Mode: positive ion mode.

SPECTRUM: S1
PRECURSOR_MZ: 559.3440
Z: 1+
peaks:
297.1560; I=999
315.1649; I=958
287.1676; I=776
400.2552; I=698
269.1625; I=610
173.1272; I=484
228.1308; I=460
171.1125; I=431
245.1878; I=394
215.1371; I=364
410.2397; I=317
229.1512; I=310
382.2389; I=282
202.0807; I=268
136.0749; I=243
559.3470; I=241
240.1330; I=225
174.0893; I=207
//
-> Ion C25H47N6O8+, likely [M+H]+ of C25H46N6O8; structure open. Observed at 4.1 min.

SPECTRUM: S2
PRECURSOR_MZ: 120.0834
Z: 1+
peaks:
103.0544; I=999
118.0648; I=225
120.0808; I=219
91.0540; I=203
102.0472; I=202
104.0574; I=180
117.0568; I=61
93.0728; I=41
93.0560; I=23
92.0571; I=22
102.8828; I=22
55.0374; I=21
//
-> The ion is C8H10N+. Observed at 0.5 min.

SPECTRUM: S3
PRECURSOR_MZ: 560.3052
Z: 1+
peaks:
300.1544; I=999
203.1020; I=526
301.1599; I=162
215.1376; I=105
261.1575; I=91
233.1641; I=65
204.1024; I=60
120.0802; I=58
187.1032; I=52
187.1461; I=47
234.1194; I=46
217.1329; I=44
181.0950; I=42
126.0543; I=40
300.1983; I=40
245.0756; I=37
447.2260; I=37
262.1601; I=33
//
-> Ion C28H42N5O7+, likely [M+H]+ of C28H41N5O7; structure open. Likely class: Polypeptides. Observed at 3.3 min.
Candidates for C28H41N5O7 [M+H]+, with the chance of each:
CCC(C)C(NC(=O)C(N)Cc1ccccc1)C(=O)N1CCCC1C(=O)N1CCCC1C(=O)NC(CO)C(=O)O (in silico), p=0.09
CCC(C)C(N)C(=O)NC(Cc1ccccc1)C(=O)N1CCCC1C(=O)N1CCCC1C(=O)NC(CO)C(=O)O (in silico), p=0.07
CC(C)CC(NC(=O)C(N)Cc1ccccc1)C(=O)N1CCCC1C(=O)N1CCCC1C(=O)NC(CO)C(=O)O (in silico), p=0.03
something else, p=0.81

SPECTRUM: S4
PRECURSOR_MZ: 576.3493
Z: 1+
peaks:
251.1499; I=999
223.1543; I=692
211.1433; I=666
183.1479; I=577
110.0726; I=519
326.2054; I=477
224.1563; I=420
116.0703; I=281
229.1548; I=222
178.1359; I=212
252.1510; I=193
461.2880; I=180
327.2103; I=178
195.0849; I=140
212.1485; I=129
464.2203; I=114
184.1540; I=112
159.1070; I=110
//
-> Peaks explained: 211.1433 C11H19N2O2+, 183.1479 C10H19N2O+. Ion C28H46N7O6+, likely [M+H]+ of C28H45N7O6; structure open. Observed at 3.8 min.
Candidates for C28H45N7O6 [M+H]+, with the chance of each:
CC(C)CC(NC(=O)C1CCCN1C(=O)C(CC(C)C)NC(=O)C(N)Cc1cnc[nH]1)C(=O)N1CCCC1C(=O)O, p=0.30
CCC(C)C(NC(=O)C1CCCN1C(=O)C(NC(=O)C(N)Cc1cnc[nH]1)C(C)CC)C(=O)N1CCCC1C(=O)O (in silico), p=0.04
CCC(C)C(NC(=O)C(N)Cc1cnc[nH]1)C(=O)N1CCCC1C(=O)NC(CC(C)C)C(=O)N1CCCC1C(=O)O (in silico), p=0.03
something else, p=0.63

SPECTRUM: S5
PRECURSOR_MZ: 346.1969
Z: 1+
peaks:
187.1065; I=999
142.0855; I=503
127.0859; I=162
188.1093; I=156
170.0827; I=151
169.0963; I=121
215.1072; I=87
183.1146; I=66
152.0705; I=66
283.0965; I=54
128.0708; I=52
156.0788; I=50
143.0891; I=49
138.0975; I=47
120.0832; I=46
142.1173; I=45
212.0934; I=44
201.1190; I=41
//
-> Assigned ions: 187.1065 C8H15N2O3+, 142.0855 C7H12NO2+. Ion C15H28N3O6+, likely [M+H]+ of C15H27N3O6; structure open. Observed at 2.6 min.
Candidates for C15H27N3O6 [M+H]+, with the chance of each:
Asp-Val-Leu, CC(C)CC(NC(=O)C(NC(=O)C(N)CC(=O)O)C(C)C)C(=O)O, p=0.17
Asp-Val-Ile, CCC(C)C(NC(=O)C(NC(=O)C(N)CC(=O)O)C(C)C)C(=O)O, p=0.08
something else, p=0.75

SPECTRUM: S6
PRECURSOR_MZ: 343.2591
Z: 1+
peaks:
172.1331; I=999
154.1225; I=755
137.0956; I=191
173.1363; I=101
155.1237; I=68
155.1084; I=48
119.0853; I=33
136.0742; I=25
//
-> The ion is C18H35N2O4+. Observed at 1.1 min.

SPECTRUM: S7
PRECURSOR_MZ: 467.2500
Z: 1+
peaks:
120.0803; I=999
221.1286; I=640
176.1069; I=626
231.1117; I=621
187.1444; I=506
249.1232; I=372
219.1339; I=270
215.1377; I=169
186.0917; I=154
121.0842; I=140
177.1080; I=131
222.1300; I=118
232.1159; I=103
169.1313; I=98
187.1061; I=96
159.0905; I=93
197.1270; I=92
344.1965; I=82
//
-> Ion C22H35N4O7+, likely [M+H]+ of C22H34N4O7; structure open. Likely class: Polypeptides. Observed at 3.4 min.
Candidates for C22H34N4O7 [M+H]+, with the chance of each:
CC(C)CC(NC(=O)C(NC(=O)C(N)Cc1ccccc1)C(C)O)C(=O)NC(CO)C(=O)O (in silico), p=0.16
CCC(C)C(NC(=O)C(NC(=O)C(N)Cc1ccccc1)C(C)O)C(=O)NC(CO)C(=O)O (in silico), p=0.07
something else, p=0.77

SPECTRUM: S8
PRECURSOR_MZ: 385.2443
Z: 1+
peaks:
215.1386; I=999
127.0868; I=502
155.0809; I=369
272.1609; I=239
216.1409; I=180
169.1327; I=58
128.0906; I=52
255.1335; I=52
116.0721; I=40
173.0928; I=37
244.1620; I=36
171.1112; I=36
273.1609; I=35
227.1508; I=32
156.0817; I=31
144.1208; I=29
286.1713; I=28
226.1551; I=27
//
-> Peaks explained: 272.1609 C12H22N3O4+, 215.1386 C10H19N2O3+, 155.0809 C7H11N2O2+, 127.0868 C6H11N2O+. Ion C18H33N4O5+, likely [M+H]+ of C18H32N4O5; structure open. Likely class: Polypeptides. Observed at 3.0 min.
Candidates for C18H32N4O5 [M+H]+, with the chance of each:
CCC(C)C(N)C(=O)NCC(=O)N1CCCC1C(=O)NC(C(=O)O)C(C)C (in silico), p=0.11
CC(C)CC(N)C(=O)NCC(=O)N1CCCC1C(=O)NC(C(=O)O)C(C)C (in silico), p=0.11
something else, p=0.78

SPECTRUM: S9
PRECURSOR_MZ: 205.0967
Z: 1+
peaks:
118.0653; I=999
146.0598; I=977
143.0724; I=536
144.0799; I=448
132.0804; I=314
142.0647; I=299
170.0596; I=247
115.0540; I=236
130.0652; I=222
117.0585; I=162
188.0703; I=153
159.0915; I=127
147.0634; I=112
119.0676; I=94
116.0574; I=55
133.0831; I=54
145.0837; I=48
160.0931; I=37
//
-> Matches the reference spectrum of Tryptophan. Formula C11H12N2O2, ion [M+H]+, structure NC(Cc1c[nH]c2ccccc12)C(=O)O. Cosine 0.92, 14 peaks. Observed at 0.9 min.

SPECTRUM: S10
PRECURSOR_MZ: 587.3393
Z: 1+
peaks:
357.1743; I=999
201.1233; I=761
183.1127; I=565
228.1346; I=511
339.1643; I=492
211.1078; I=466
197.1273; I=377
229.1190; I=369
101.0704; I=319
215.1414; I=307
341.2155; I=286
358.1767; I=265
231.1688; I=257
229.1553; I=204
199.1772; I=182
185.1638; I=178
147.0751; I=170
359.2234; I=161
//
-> Fragment formulas: 228.1346 C10H18N3O3+, 211.1078 C10H15N2O3+, 201.1233 C9H17N2O3+, 197.1273 C10H17N2O2+, 183.1127 C9H15N2O2+, 101.0704 C4H9N2O+. Ion C26H47N6O9+, likely [M+H]+ of C26H46N6O9; structure open. Observed at 3.7 min.

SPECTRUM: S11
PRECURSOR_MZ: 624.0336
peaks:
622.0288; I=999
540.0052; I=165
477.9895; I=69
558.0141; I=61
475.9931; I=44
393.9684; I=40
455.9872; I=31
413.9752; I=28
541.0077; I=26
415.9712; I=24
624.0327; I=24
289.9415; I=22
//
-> No confident match or formula. Observed at 1.7 min.

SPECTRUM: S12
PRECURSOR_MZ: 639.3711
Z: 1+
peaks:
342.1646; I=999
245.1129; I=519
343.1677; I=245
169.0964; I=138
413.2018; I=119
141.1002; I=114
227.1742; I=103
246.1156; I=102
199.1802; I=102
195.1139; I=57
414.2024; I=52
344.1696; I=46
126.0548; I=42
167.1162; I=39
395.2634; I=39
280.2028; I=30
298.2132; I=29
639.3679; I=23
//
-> Fragments: 413.2018 C18H29N4O7+, 342.1646 C15H24N3O6+, 169.0964 C8H13N2O2+. Ion C30H51N6O9+, likely [M+H]+ of C30H50N6O9; structure open. Likely class: Polypeptides. Observed at 3.3 min.

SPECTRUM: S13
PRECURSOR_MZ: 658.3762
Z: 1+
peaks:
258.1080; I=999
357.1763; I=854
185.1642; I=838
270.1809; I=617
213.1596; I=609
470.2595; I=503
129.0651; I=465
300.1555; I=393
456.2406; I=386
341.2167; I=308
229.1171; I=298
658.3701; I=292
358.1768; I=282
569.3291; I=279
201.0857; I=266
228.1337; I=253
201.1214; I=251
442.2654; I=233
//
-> Peaks explained: 270.1809 C13H24N3O3+, 213.1596 C11H21N2O2+, 185.1642 C10H21N2O+. Ion C29H52N7O10+, likely [M+H]+ of C29H51N7O10; structure open. Likely class: Carboxylic acids and derivatives. Observed at 3.1 min.

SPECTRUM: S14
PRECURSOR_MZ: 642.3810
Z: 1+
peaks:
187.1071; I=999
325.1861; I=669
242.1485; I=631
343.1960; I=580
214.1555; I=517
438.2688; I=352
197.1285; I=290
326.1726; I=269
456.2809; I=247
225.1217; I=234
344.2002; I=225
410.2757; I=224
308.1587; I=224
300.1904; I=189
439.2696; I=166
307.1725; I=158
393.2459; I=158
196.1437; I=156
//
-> Ion C29H52N7O9+, likely [M+H]+ of C29H51N7O9; structure open. Observed at 4.0 min.

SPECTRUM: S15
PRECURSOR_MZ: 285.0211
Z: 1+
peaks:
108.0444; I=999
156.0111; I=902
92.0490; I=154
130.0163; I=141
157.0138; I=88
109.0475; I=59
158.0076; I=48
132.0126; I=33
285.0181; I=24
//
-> [M+H]+ of C10H9ClN4O2S: Sulfachloropyridazine, Nc1ccc(S(=O)(=O)Nc2ccc(Cl)nn2)cc1. Likely class: Benzene and substituted derivatives. Observed at 3.5 min.
Candidates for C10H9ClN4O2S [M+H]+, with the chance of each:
Sulfachloropyridazine, Nc1ccc(S(=O)(=O)Nc2ccc(Cl)nn2)cc1, p=0.90
Sulfaclozine, Nc1ccc(S(=O)(=O)Nc2cncc(Cl)n2)cc1, p=0.04
something else, p=0.06

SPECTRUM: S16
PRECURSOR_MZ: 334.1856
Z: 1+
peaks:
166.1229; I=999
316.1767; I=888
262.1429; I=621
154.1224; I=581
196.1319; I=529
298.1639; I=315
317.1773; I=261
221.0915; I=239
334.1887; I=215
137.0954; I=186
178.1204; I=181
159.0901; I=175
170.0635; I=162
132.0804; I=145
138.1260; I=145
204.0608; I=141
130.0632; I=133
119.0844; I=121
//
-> Assigned ions: 316.1767 C15H26NO6+, 166.1229 C10H16NO+. Precursor ion composition C15H28NO7+; no structure assigned. Observed at 1.1 min.

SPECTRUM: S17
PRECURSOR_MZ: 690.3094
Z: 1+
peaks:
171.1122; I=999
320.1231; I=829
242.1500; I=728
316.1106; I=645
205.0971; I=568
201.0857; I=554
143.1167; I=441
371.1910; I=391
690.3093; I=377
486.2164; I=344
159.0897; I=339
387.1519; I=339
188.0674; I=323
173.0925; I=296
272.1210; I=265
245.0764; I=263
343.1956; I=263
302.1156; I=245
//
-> Ion C31H44N7O11+, likely [M+H]+ of C31H43N7O11; structure open. Likely class: Polypeptides. Observed at 3.6 min.
Candidates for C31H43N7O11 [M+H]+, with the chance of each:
CC(NC(=O)C(C)NC(=O)C(N)C(C)C)C(=O)NC(CCC(=O)O)C(=O)NC(CC(=O)O)C(=O)NC(Cc1c[nH]c2ccccc12)C(=O)O (in silico), p=0.11
something else, p=0.89

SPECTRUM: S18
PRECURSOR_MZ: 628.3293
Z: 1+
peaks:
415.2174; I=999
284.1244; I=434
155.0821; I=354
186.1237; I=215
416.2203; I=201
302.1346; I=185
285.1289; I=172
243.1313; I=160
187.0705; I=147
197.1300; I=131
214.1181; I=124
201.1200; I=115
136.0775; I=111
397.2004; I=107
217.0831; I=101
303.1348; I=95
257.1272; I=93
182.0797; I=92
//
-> Ion C27H46N7O10+, likely [M+H]+ of C27H45N7O10; structure open. Observed at 3.3 min.
Candidates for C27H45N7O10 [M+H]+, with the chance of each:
CCC(C)C(NC(=O)C(CCC(=O)O)NC(=O)CNC(=O)C1CCCN1C(=O)C(NC(=O)C(N)CC(N)=O)C(C)C)C(=O)O (in silico), p=0.08
CC(C)CC(NC(=O)C(CCC(=O)O)NC(=O)CNC(=O)C1CCCN1C(=O)C(NC(=O)C(N)CC(N)=O)C(C)C)C(=O)O (in silico), p=0.03
something else, p=0.89

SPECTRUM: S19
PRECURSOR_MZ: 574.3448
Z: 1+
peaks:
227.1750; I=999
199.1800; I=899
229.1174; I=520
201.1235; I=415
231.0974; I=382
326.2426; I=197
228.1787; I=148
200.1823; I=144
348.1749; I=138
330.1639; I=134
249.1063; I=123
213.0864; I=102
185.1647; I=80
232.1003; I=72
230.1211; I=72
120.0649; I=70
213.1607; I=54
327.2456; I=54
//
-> Ion C26H48N5O9+, likely [M+H]+ of C26H47N5O9; structure open. Observed at 3.3 min.

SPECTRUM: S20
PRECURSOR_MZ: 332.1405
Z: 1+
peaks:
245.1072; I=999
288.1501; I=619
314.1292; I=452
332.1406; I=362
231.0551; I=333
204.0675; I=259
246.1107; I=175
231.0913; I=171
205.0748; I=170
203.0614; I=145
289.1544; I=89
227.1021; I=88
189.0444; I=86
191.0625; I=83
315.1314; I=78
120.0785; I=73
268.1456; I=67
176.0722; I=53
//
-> Ion C17H19FN3O3+, likely [M+H]+ of C17H18FN3O3; structure open. Likely class: Quinolines and derivatives. Observed at 3.9 min.

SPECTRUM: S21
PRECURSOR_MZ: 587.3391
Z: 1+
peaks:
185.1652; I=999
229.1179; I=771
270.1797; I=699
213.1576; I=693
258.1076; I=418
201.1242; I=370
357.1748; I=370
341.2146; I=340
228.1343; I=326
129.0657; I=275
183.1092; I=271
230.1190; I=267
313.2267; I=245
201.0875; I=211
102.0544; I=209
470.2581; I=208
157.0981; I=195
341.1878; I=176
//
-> Ion C26H47N6O9+, likely [M+H]+ of C26H46N6O9; structure open. Observed at 3.2 min.

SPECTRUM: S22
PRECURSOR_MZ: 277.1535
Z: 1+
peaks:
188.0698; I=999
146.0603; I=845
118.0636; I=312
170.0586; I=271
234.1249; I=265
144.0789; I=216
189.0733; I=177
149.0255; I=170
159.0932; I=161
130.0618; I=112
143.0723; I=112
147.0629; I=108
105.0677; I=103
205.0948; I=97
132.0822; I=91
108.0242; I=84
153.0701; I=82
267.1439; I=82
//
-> Fragment formulas: 188.0698 C11H10NO2+, 153.0701 C12H9+, 146.0603 C9H8NO+. Ion C15H21N2O3+, likely [M+H]+ of C15H20N2O3; structure open. Observed at 1.9 min.

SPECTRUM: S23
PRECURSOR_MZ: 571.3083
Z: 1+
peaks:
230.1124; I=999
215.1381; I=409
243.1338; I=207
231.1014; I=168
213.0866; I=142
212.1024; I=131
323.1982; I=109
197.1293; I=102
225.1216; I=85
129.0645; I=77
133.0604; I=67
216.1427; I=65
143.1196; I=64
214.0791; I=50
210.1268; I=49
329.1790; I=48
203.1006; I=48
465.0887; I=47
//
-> Ion C25H43N6O9+, likely [M+H]+ of C25H42N6O9; structure open. Observed at 2.7 min.
Candidates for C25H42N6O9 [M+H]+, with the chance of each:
CCC(C)C(NC(=O)C(N)CCC(=O)O)C(=O)NC(C(=O)N1CCCC1C(=O)NC(CC(N)=O)C(=O)O)C(C)C, p=0.49
something else, p=0.51

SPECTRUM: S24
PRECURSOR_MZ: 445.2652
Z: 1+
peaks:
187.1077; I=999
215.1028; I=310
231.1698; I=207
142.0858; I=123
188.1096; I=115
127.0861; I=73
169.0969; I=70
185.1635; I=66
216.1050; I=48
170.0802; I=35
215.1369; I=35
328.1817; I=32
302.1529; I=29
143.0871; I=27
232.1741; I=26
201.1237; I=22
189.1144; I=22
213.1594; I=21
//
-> Main product ions: 231.1698 C11H23N2O3+, 215.1028 C9H15N2O4+, 187.1077 C8H15N2O3+, 169.0969 C8H13N2O2+, 142.0858 C7H12NO2+, 127.0861 C6H11N2O+. Ion C20H37N4O7+, likely [M+H]+ of C20H36N4O7; structure open. Likely class: Polypeptides. Observed at 3.5 min.
Candidates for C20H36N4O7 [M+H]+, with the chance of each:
CC(C)CC(NC(=O)C(NC(=O)C(N)CC(=O)O)C(C)C)C(=O)NC(C(=O)O)C(C)C (in silico), p=0.16
CCC(C)C(NC(=O)C(NC(=O)C(N)CC(=O)O)C(C)C)C(=O)NC(C(=O)O)C(C)C (in silico), p=0.05
something else, p=0.79

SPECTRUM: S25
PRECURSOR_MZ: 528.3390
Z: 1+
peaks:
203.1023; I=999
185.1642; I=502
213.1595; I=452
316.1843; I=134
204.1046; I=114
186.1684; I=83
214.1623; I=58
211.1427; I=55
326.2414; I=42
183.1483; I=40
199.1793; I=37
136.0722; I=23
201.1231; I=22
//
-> Ion C25H46N5O7+, likely [M+H]+ of C25H45N5O7; structure open. Likely class: Polypeptides. Observed at 3.7 min.
Candidates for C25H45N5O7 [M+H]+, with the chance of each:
CC(C)CC(NC(=O)C(N)C(C)C)C(=O)NC(CC(C)C)C(=O)N1CCCC1C(=O)NC(CO)C(=O)O, p=0.11
something else, p=0.89

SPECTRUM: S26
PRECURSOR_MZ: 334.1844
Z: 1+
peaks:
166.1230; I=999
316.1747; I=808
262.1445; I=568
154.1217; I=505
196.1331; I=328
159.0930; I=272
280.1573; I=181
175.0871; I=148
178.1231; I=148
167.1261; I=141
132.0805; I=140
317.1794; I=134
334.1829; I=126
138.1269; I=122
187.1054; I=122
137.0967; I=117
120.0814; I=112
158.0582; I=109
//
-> Tentative composition C15H28NO7+. Observed at 1.0 min.

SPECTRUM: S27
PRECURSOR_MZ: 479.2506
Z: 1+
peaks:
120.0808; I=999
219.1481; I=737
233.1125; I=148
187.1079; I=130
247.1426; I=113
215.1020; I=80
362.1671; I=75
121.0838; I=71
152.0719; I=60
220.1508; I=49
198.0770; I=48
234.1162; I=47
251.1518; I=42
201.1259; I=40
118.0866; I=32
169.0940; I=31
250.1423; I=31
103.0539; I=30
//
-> Ion C23H35N4O7+, likely [M+H]+ of C23H34N4O7; structure open. Likely class: Polypeptides. Observed at 3.6 min.
Candidates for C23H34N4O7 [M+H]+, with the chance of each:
CC(C)C(NC(=O)C(CC(=O)O)NC(=O)C(NC(=O)C(N)Cc1ccccc1)C(C)C)C(=O)O (in silico), p=0.21
something else, p=0.79

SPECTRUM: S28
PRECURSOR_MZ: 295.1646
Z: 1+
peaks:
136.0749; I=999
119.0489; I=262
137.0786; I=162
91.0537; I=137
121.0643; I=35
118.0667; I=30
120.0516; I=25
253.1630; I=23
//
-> Peaks explained: 136.0749 C8H10NO+, 121.0643 C8H9O+, 119.0489 C8H7O+, 91.0537 C7H7+. Level 3: C15H22N2O4 | [M+H]+ | H-Tyr-Leu-OH or isomer | CC(C)CC(NC(=O)C(N)Cc1ccc(O)cc1)C(=O)O The spectrum does not separate it from H-Tyr-Ile-OH (CCC(C)C(NC(=O)C(N)Cc1ccc(O)cc1)C(=O)O). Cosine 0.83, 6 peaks. Observed at 2.4 min.

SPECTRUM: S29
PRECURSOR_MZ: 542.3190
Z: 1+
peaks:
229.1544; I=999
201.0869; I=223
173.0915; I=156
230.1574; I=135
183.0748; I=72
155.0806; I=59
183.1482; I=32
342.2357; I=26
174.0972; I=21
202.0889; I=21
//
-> Assigned ions: 229.1544 C11H21N2O3+, 201.0869 C8H13N2O4+. The ion is C25H44N5O8+. Observed at 4.1 min.

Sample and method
Listed for the study as a whole: Homo sapiens, Rattus norvegicus
Mass spectrometer: maXis
Preparation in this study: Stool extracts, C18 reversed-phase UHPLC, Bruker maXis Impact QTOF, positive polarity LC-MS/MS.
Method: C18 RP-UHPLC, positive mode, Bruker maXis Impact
Material: stool
Project: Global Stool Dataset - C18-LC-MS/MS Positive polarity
Keywords: Stool
MassIVE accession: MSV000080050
